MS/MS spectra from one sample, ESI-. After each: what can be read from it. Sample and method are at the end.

{"title": 1, "precursor": 685.1822, "charge": "1-", "mzs": [303.0688,320.9770,342.9665,345.0798,363.1124,521.2060,539.1807,581.3026,625.2947,667.1752], "intensities": [6,8,24,5,4,19,5,16,10,100], "label": ["","","C9H12BrO9-","C15H15F2O7-","","","","","","C32H38BrF2O8- (H2O lost)"]}
Assignment: Formula only (level 4): ion C32H40BrF2O9-; adduct uncertain. tR 15.7 min. Collision energy 35.

{"title": 2, "precursor": 461.1295, "charge": "1-", "mzs": [193.0330,337.1138,345.2079,355.1109,443.1191], "intensities": [16,57,5,100,3], "label": ["C8H3F2N4-","C13H12F3N8-","","C17H13F2N6O-",""]}
Assignment: Formula C19H17F3N8O3 ([M-H]-), rings plus double bonds: 14. No structure assigned. tR 31.3 min. Collision energy 35.

{"title": 3, "precursor": 225.0614, "charge": "1-", "mzs": [153.0956,179.0553,181.1389,190.9807,207.0824,209.9794], "intensities": [11,100,6,7,26,4], "label": ["","C6H11O6- (CH2O2 lost)","","","",""]}
Assignment: Composition C7H13O8-; not identified further. tR 31.3 min. Collision energy 35.

{"title": 4, "precursor": 609.1457, "charge": "1-", "mzs": [177.0727,200.9841,211.0783,217.1165,240.1494,241.0652,255.2007,267.1653,271.0619,283.1036,284.0737,285.0980,295.2373,297.2060,299.1801,309.2478,311.0624,327.0881,339.1586,351.2175,357.2185,369.0237,411.1641,433.3305,447.1549,483.3021,525.2562,565.3911,573.1188,591.3320], "intensities": [3,5,5,4,5,7,5,4,12,11,100,91,4,9,84,15,4,39,17,4,17,3,4,5,4,8,4,4,3,16], "label": ["","","","","","","","","C15H11O5-","C10H19O9-","","C13H17O7-","","","","","C10H15O11-","C18H15O6-","","","","","","","","","","","",""]}
Assignment: Composition C27H29O16-; not identified further. tR 32.4 min. Collision energy 35.

{"title": 5, "precursor": 651.1921, "charge": "1-", "mzs": [325.0916], "intensities": [100], "label": ["C15H17O8-"]}
Assignment: Composition C30H35O16-; not identified further. tR 35.8 min. Collision energy 35.

{"title": 6, "precursor": 609.1451, "charge": "1-", "mzs": [300.1350,301.0872,315.0717,316.0908,357.1793,358.0718,433.2778,447.4449,465.3994,477.0817,478.1061,488.9994,565.3177,591.4788], "intensities": [17,8,100,17,19,6,5,6,6,14,3,4,6,9], "label": ["","C20H13O3-","C13H15O9-","","","","","","","C25H17O10-","","","",""]}
Assignment: Composition C27H29O16-; not identified further. tR 46.4 min. Collision energy 35.

{"title": 7, "precursor": 381.2645, "charge": "1-", "mzs": [181.0651,199.1704,363.3071], "intensities": [100,75,15], "label": ["C13H9O-","C12H23O2-",""]}
Assignment: Composition C22H37O5-; not identified further. tR 90.2 min. Collision energy 35.
Structure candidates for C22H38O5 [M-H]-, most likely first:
  misoprostol, CCCCC(C)(O)CC=CC1C(O)CC(=O)C1CCCCCCC(=O)OC, p=0.13
  none of these, p=0.87

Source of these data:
Listed for the study as a whole: Petroselinum crispum, blank sample
MS platform: LTQ-FT (Thermo Fisher Scientific)
This injection: cultivar: Paramount; treatment: cultivation shelf grown, 15N labeled; tissue: shoot; organism: Petroselinum crispum
Dataset: LC-MS analysis of parsley
Repository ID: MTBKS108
